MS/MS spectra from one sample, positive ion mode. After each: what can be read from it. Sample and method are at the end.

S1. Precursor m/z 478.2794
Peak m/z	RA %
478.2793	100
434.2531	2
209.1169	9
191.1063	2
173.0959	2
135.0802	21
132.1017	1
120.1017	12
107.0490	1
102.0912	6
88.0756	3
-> Likely formula C26H39NO7 ([M+H]+, ion C26H40NO7+). Class: Benzene and substituted derivatives. Retention time: 2.7 min.
Chance of each structure for C26H39NO7 [M+H]+: 0.13 CC(C)(c1ccc(OCC(O)CO)cc1)c1ccc(OCC(O)CN(CCO)CCCO)cc1 (in silico); 0.87 other
Annotated peaks: 88.0756 C4H10NO+; 102.0912 C5H12NO+; 107.0490 C7H7O+; 120.1017 C5H14NO2+; 132.1017 C6H14NO2+; 135.0802 C9H11O+; 173.0959 C12H13O+; 191.1063 C12H15O2+; 209.1169 C12H17O3+; 434.2531 C24H36NO6+ (C2H4O lost); 478.2793 C26H40NO7+ precursor

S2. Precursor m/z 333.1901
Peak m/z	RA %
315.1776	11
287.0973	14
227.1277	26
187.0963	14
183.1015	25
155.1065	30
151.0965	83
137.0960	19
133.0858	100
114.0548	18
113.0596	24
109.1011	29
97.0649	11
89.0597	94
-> Likely formula C16H28O7 ([M+H]+, ion C16H29O7+). Retention time: 2.8 min.
Annotated peaks: 89.0597 C4H9O2+; 97.0649 C6H9O+; 109.1011 C8H13+; 113.0596 C6H9O2+; 133.0858 C6H13O3+; 137.0960 C9H13O+; 151.0965 C6H15O4+; 155.1065 C9H15O2+; 183.1015 C10H15O3+; 187.0963 C9H15O4+; 227.1277 C12H19O4+

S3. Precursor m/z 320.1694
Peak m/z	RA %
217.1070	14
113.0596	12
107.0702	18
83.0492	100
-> Ion formula C14H26NO7+; adduct and structure open. Retention time: 2.8 min.
Annotated peaks: 83.0492 C5H7O+; 107.0702 C4H11O3+; 113.0596 C6H9O2+; 217.1070 C10H17O5+

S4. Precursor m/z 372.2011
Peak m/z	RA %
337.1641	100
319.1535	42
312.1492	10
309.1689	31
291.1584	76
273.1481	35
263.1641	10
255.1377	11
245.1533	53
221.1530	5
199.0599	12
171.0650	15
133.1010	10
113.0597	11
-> Likely formula C18H26O7 ([M+NH4]+, ion C18H30NO7+). Retention time: 2.8 min.
Annotated peaks: 113.0597 C6H9O2+; 133.1010 C10H13+; 171.0650 C8H11O4+; 199.0599 C9H11O5+; 221.1530 C14H21O2+; 245.1533 C16H21O2+; 255.1377 C17H19O2+; 263.1641 C16H23O3+; 273.1481 C17H21O3+ (CH9NO4 lost); 291.1584 C17H23O4+ (CH7NO3 lost); 309.1689 C17H25O5+ (CH5NO2 lost); 319.1535 C18H23O5+ (2 H2O + NH3 lost); 337.1641 C18H25O6+ (H2O + NH3 lost)

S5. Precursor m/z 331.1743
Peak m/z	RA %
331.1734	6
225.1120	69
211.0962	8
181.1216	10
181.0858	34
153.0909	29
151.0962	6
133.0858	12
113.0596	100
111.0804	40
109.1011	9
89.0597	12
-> Ion formula probably C16H27O7+. Retention time: 2.8 min.
Annotated peaks: 89.0597 C4H9O2+; 109.1011 C8H13+; 111.0804 C7H11O+; 113.0596 C6H9O2+; 133.0858 C6H13O3+; 151.0962 C6H15O4+; 153.0909 C9H13O2+; 181.0858 C10H13O3+; 181.1216 C11H17O2+; 211.0962 C11H15O4+; 225.1120 C12H17O4+; 331.1734 C16H27O7+ precursor

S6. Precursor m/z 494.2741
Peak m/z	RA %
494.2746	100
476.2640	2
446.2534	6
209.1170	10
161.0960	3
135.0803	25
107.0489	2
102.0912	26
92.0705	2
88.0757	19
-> Ion formula probably C26H40NO8+. Class: Benzene and substituted derivatives. Retention time: 2.9 min.
Annotated peaks: 88.0757 C4H10NO+; 92.0705 C3H10NO2+; 102.0912 C5H12NO+; 107.0489 C7H7O+; 135.0803 C9H11O+; 161.0960 C11H13O+; 209.1170 C12H17O3+; 446.2534 C25H36NO6+ (CH4O2 lost); 476.2640 C26H38NO7+ (H2O lost); 494.2746 C26H40NO8+ precursor

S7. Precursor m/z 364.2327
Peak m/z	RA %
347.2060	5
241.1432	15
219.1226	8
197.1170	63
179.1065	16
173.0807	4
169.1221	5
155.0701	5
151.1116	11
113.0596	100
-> Ion formula probably C17H34NO7+. Retention time: 3.0 min.
Annotated peaks: 113.0596 C6H9O2+; 151.1116 C10H15O+; 155.0701 C8H11O3+; 169.1221 C10H17O2+; 173.0807 C8H13O4+; 179.1065 C11H15O2+; 197.1170 C11H17O3+; 219.1226 C10H19O5+; 347.2060 C17H31O7+ (NH3 lost)

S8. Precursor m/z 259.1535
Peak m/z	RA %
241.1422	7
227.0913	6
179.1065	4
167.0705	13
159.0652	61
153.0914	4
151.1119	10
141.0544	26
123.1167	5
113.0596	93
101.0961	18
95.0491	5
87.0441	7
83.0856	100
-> Ion formula probably C13H23O5+. Retention time: 3.0 min.
Chance of each structure for C13H22O5 [M+H]+: 0.15 Nodulisporipyrone D, CCCCCC(O)C(O)C1CC(OC)=CC(=O)O1; 0.03 diethyl 2-ethyl-2-(4-oxobutan-2-yl)propanedioate, CCOC(=O)C(CC)(C(=O)OCC)C(C)CC=O; 0.82 other
Annotated peaks: 83.0856 C6H11+; 87.0441 C4H7O2+; 95.0491 C6H7O+; 101.0961 C6H13O+; 113.0596 C6H9O2+; 123.1167 C9H15+; 141.0544 C7H9O3+; 151.1119 C10H15O+; 153.0914 C9H13O2+; 159.0652 C7H11O4+; 179.1065 C11H15O2+ (C2H8O3 lost); 241.1422 C13H21O4+ (H2O lost)

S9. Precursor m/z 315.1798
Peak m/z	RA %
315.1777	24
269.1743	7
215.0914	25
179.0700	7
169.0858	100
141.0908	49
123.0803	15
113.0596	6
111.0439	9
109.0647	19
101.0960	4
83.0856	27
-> Ion formula probably C16H27O6+. Retention time: 3.0 min.
Annotated peaks: 83.0856 C6H11+; 101.0960 C6H13O+; 109.0647 C7H9O+; 111.0439 C6H7O2+; 113.0596 C6H9O2+; 123.0803 C8H11O+; 141.0908 C8H13O2+; 169.0858 C9H13O3+; 215.0914 C10H15O5+; 269.1743 C15H25O4+ (CH2O2 lost); 315.1777 C16H27O6+ precursor

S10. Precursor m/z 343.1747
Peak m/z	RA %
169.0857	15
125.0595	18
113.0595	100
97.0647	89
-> Level 4: C17H27O7+. Retention time: 3.1 min.
Annotated peaks: 97.0647 C6H9O+; 113.0595 C6H9O2+; 125.0595 C7H9O2+; 169.0857 C9H13O3+

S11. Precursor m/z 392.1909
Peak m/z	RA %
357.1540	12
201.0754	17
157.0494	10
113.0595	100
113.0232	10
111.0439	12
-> Likely formula C17H26O9 ([M+NH4]+, ion C17H30NO9+). Class: Carboxylic acids and derivatives. Retention time: 3.1 min.
Annotated peaks: 111.0439 C6H7O2+; 113.0232 C5H5O3+; 113.0595 C6H9O2+; 157.0494 C7H9O4+; 201.0754 C9H13O5+; 357.1540 C17H25O8+ (H2O + NH3 lost)

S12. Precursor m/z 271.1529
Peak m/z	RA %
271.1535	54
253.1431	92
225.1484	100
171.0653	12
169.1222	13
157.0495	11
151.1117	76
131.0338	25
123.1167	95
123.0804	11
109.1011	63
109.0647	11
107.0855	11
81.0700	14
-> Ion formula C14H23O5+; adduct and structure open. Retention time: 3.1 min.
Annotated peaks: 81.0700 C6H9+; 107.0855 C8H11+; 109.0647 C7H9O+; 109.1011 C8H13+; 123.0804 C8H11O+; 123.1167 C9H15+; 131.0338 C5H7O4+; 151.1117 C10H15O+; 157.0495 C7H9O4+; 169.1222 C10H17O2+; 171.0653 C8H11O4+; 225.1484 C13H21O3+ (CH2O2 lost); 253.1431 C14H21O4+ (H2O lost); 271.1535 C14H23O5+ precursor

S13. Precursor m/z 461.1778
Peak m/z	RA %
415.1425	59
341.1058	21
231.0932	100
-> Unassigned. Retention time: 3.1 min.

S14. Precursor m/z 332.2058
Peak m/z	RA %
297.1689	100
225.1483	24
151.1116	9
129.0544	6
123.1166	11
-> Ion formula C16H30NO6+; adduct and structure open. Retention time: 3.1 min.
Annotated peaks: 123.1166 C9H15+; 129.0544 C6H9O3+; 151.1116 C10H15O+; 225.1483 C13H21O3+; 297.1689 C16H25O5+ (H2O + NH3 lost)

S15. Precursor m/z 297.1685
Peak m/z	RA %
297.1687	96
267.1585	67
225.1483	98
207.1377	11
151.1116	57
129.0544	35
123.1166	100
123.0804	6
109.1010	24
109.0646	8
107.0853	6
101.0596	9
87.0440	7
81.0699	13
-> Ion formula probably C16H25O5+. Co-elutes with S14, which gives this ion as a fragment: possibly formed in the source. Retention time: 3.1 min.
Annotated peaks: 81.0699 C6H9+; 87.0440 C4H7O2+; 101.0596 C5H9O2+; 107.0853 C8H11+; 109.0646 C7H9O+; 109.1010 C8H13+; 123.0804 C8H11O+; 123.1166 C9H15+; 129.0544 C6H9O3+; 151.1116 C10H15O+; 207.1377 C13H19O2+ (C3H6O3 lost); 225.1483 C13H21O3+ (C3H4O2 lost); 267.1585 C15H23O4+ (CH2O lost); 297.1687 C16H25O5+ precursor

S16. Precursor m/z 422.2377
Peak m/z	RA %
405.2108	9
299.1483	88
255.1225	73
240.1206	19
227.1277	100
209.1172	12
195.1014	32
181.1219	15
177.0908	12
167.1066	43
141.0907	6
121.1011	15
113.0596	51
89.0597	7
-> Likely formula C19H32O9 ([M+NH4]+, ion C19H36NO9+). Retention time: 3.2 min.
Annotated peaks: 89.0597 C4H9O2+; 113.0596 C6H9O2+; 121.1011 C9H13+; 141.0907 C8H13O2+; 167.1066 C10H15O2+; 177.0908 C11H13O2+; 181.1219 C11H17O2+; 195.1014 C11H15O3+; 209.1172 C12H17O3+; 227.1277 C12H19O4+; 405.2108 C19H33O9+ (NH3 lost)

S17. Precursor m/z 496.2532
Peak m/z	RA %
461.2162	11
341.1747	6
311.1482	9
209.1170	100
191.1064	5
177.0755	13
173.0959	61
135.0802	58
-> Likely formula C25H34O9 ([M+NH4]+, ion C25H38NO9+). Class: Benzene and substituted derivatives. Retention time: 3.2 min.
Annotated peaks: 135.0802 C9H11O+; 173.0959 C12H13O+; 177.0755 C7H13O5+; 191.1064 C12H15O2+; 209.1170 C12H17O3+; 311.1482 C16H23O6+; 461.2162 C25H33O8+ (H2O + NH3 lost)

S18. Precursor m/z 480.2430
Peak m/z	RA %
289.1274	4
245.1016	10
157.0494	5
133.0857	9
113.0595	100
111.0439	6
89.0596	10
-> Likely formula C21H34O11 ([M+NH4]+, ion C21H38NO11+). Retention time: 3.3 min.
Annotated peaks: 89.0596 C4H9O2+; 111.0439 C6H7O2+; 113.0595 C6H9O2+; 133.0857 C6H13O3+; 157.0494 C7H9O4+; 245.1016 C11H17O6+; 289.1274 C13H21O7+

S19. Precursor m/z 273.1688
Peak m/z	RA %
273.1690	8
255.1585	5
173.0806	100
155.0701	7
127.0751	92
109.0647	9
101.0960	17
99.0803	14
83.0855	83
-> Likely formula C14H24O5 ([M+H]+, ion C14H25O5+). Retention time: 3.3 min.
Chance of each structure for C14H24O5 [M+H]+: 0.20 Botryosphaerilactone A, CC1OC(=O)C(C)C1COC1OC(C)C(CO)C1C; 0.09 C=CC(=O)OCC(C)(C)C(=O)OC(C)OCC(C)C; 0.07 CC(C)(C)OC(=O)C1CCC(C(=O)OCCO)CC1; 0.64 other
Annotated peaks: 83.0855 C6H11+; 99.0803 C6H11O+; 101.0960 C6H13O+; 109.0647 C7H9O+; 127.0751 C7H11O2+; 155.0701 C8H11O3+; 173.0806 C8H13O4+; 255.1585 C14H23O4+ (H2O lost); 273.1690 C14H25O5+ precursor

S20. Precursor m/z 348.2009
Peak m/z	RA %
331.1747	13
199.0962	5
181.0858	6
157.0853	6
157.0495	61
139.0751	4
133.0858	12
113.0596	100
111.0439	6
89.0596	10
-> Likely formula C16H26O7 ([M+NH4]+, ion C16H30NO7+). Retention time: 3.3 min.
Annotated peaks: 89.0596 C4H9O2+; 111.0439 C6H7O2+; 113.0596 C6H9O2+; 133.0858 C6H13O3+; 139.0751 C8H11O2+; 157.0495 C7H9O4+; 157.0853 C8H13O3+; 181.0858 C10H13O3+; 199.0962 C10H15O4+; 331.1747 C16H27O7+ (NH3 lost)

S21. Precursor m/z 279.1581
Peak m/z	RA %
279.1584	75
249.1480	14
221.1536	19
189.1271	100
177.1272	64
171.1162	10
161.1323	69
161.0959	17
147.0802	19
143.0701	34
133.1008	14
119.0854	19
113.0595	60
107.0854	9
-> Ion formula C16H23O4+; adduct and structure open. Retention time: 3.4 min.
Annotated peaks: 107.0854 C8H11+; 113.0595 C6H9O2+; 119.0854 C9H11+; 133.1008 C10H13+; 143.0701 C7H11O3+; 147.0802 C10H11O+; 161.0959 C11H13O+; 161.1323 C12H17+; 171.1162 C13H15+; 177.1272 C12H17O+; 189.1271 C13H17O+ (C3H6O3 lost); 221.1536 C14H21O2+ (C2H2O2 lost); 249.1480 C15H21O3+ (CH2O lost); 279.1584 C16H23O4+ precursor

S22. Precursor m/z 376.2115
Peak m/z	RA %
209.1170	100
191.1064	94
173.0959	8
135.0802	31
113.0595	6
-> Ion formula C21H30NO5+; adduct and structure open. Class: Benzene and substituted derivatives. Retention time: 3.4 min.
Annotated peaks: 113.0595 C6H9O2+; 135.0802 C9H11O+; 173.0959 C12H13O+; 191.1064 C12H15O2+; 209.1170 C12H17O3+

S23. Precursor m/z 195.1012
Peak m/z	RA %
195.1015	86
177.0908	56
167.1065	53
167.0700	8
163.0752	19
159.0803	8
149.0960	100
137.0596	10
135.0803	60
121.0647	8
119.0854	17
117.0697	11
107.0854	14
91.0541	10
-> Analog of Terrecyclic Acid (C=C1C(=O)CC2C3CCC(C(=O)O)C12CC3(C)C); mass difference -54.0470, -C4H6. Likely C11H14O3, observed as [M+H]+. The formula is firmer than the structure. Retention time: 3.4 min.
Annotated peaks: 91.0541 C7H7+; 107.0854 C8H11+ (C3H4O3 lost); 117.0697 C9H9+ (C2H6O3 lost); 119.0854 C9H11+ (C2H4O3 lost); 121.0647 C8H9O+ (C3H6O2 lost); 135.0803 C9H11O+ (C2H4O2 lost); 149.0960 C10H13O+ (CH2O2 lost); 159.0803 C11H11O+ (2 H2O lost); 167.1065 C10H15O2+ (CO lost); 177.0908 C11H13O2+ (H2O lost); 195.1015 C11H15O3+ precursor

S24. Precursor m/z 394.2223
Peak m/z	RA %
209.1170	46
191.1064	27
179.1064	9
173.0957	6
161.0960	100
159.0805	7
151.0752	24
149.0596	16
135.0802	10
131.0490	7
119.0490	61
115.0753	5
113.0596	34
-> Likely formula C21H28O6 ([M+NH4]+, ion C21H32NO6+). Retention time: 3.5 min.
Annotated peaks: 113.0596 C6H9O2+; 115.0753 C6H11O2+; 119.0490 C8H7O+; 131.0490 C9H7O+; 135.0802 C9H11O+; 149.0596 C9H9O2+; 151.0752 C9H11O2+; 159.0805 C11H11O+; 161.0960 C11H13O+; 173.0957 C12H13O+; 179.1064 C11H15O2+; 191.1064 C12H15O2+; 209.1170 C12H17O3+

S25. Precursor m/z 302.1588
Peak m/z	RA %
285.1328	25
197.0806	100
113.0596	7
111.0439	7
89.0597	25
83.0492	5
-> Likely formula C14H20O6 ([M+NH4]+, ion C14H24NO6+). Retention time: 3.5 min.
Annotated peaks: 83.0492 C5H7O+; 89.0597 C4H9O2+; 111.0439 C6H7O2+; 113.0596 C6H9O2+; 197.0806 C10H13O4+; 285.1328 C14H21O6+ (NH3 lost)

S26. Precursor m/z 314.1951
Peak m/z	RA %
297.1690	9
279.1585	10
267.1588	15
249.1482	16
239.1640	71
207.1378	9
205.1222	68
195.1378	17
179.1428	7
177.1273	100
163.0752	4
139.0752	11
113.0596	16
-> Ion formula probably C16H28NO5+. Retention time: 3.5 min.
Annotated peaks: 113.0596 C6H9O2+; 139.0752 C8H11O2+; 163.0752 C10H11O2+; 177.1273 C12H17O+; 179.1428 C12H19O+; 195.1378 C12H19O2+; 205.1222 C13H17O2+; 207.1378 C13H19O2+; 239.1640 C14H23O3+ (C2H5NO2 lost); 249.1482 C15H21O3+ (CH7NO2 lost); 267.1588 C15H23O4+ (CH5NO lost); 279.1585 C16H23O4+ (H2O + NH3 lost); 297.1690 C16H25O5+ (NH3 lost)

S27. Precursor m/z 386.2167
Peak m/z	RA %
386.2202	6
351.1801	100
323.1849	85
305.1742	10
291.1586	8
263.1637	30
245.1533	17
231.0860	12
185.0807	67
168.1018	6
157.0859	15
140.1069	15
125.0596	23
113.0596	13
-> Likely formula C19H28O7 ([M+NH4]+, ion C19H32NO7+). Retention time: 3.5 min.
Annotated peaks: 113.0596 C6H9O2+; 125.0596 C7H9O2+; 157.0859 C8H13O3+; 168.1018 C9H14NO2+; 185.0807 C9H13O4+; 231.0860 C10H15O6+; 245.1533 C16H21O2+; 263.1637 C16H23O3+; 291.1586 C17H23O4+ (C2H9NO3 lost); 305.1742 C18H25O4+ (CH7NO3 lost); 323.1849 C18H27O5+ (CH5NO2 lost); 351.1801 C19H27O6+ (H2O + NH3 lost); 386.2202 C19H32NO7+ precursor

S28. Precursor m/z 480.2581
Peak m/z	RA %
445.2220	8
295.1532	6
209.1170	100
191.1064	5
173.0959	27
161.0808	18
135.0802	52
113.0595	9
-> Likely formula C25H34O8 ([M+NH4]+, ion C25H38NO8+). Class: Benzene and substituted derivatives. Retention time: 3.5 min.
Annotated peaks: 113.0595 C6H9O2+; 135.0802 C9H11O+; 161.0808 C7H13O4+; 173.0959 C12H13O+; 191.1064 C12H15O2+; 209.1170 C12H17O3+; 295.1532 C16H23O5+; 445.2220 C25H33O7+ (H2O + NH3 lost)

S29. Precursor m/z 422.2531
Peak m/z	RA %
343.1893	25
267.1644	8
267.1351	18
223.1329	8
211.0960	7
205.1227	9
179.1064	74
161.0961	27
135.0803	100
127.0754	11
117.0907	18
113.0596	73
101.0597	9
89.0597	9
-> Likely formula C23H32O6 ([M+NH4]+, ion C23H36NO6+). Class: Benzene and substituted derivatives. Retention time: 3.5 min.
Chance of each structure for C23H32O6 [M+NH4]+: 0.08 CC(C)(c1ccc(OCCO)cc1)c1ccc(OCCOCCOCCO)cc1 (in silico); 0.04 CC(C)(c1ccc(OCCOCCO)cc1)c1ccc(OCCOCCO)cc1; 0.03 CC(O)OCCOc1ccc(C(C)(C)c2ccc(OCCOC(C)O)cc2)cc1; 0.85 other
Annotated peaks: 101.0597 C5H9O2+; 113.0596 C6H9O2+; 117.0907 C6H13O2+; 127.0754 C7H11O2+; 135.0803 C9H11O+; 161.0961 C11H13O+; 179.1064 C11H15O2+; 205.1227 C13H17O2+; 211.0960 C11H15O4+; 223.1329 C13H19O3+; 343.1893 C21H27O4+ (C2H9NO2 lost)

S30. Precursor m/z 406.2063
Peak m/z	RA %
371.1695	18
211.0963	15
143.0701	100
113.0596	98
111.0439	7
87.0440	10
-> Likely formula C18H28O9 ([M+NH4]+, ion C18H32NO9+). Retention time: 3.5 min.
Annotated peaks: 87.0440 C4H7O2+; 111.0439 C6H7O2+; 113.0596 C6H9O2+; 143.0701 C7H11O3+; 211.0963 C11H15O4+; 371.1695 C18H27O8+ (H2O + NH3 lost)

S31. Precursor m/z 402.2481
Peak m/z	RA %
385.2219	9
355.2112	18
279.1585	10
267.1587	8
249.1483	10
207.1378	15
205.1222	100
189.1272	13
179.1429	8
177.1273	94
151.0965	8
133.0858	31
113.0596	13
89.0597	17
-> Ion formula probably C20H36NO7+. Retention time: 3.6 min.
Annotated peaks: 89.0597 C4H9O2+; 113.0596 C6H9O2+; 133.0858 C6H13O3+; 151.0965 C6H15O4+; 177.1273 C12H17O+; 179.1429 C12H19O+; 189.1272 C13H17O+; 205.1222 C13H17O2+; 207.1378 C13H19O2+; 267.1587 C15H23O4+; 355.2112 C19H31O6+ (CH5NO lost); 385.2219 C20H33O7+ (NH3 lost)

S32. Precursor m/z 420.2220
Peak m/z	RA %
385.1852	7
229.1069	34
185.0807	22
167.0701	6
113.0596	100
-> Likely formula C19H30O9 ([M+NH4]+, ion C19H34NO9+). Retention time: 3.6 min.
Annotated peaks: 113.0596 C6H9O2+; 167.0701 C9H11O3+; 185.0807 C9H13O4+; 229.1069 C11H17O5+; 385.1852 C19H29O8+ (H2O + NH3 lost)

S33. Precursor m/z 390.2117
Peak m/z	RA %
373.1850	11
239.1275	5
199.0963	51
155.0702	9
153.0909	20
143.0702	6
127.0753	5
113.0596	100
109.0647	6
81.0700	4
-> Likely formula C18H28O8 ([M+NH4]+, ion C18H32NO8+). Class: Carboxylic acids and derivatives. Retention time: 3.6 min.
Chance of each structure for C18H28O8 [M+NH4]+: 0.08 C=C(C)C(=O)OCCOCCOCCOC(=O)C1CCCCC1C(=O)O (in silico); 0.08 C=C(C)C(=O)OCCOCCOCCOC(=O)C1CCC(C(=O)O)CC1 (in silico); 0.84 other
Annotated peaks: 81.0700 C6H9+; 109.0647 C7H9O+; 113.0596 C6H9O2+; 127.0753 C7H11O2+; 143.0702 C7H11O3+; 153.0909 C9H13O2+; 155.0702 C8H11O3+; 199.0963 C10H15O4+; 239.1275 C13H19O4+; 373.1850 C18H29O8+ (NH3 lost)

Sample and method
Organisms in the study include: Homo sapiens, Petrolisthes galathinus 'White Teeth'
Instrument: Q Exactive
This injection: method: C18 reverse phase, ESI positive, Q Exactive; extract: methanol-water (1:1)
Study: phase2 1000 teeth
Accession: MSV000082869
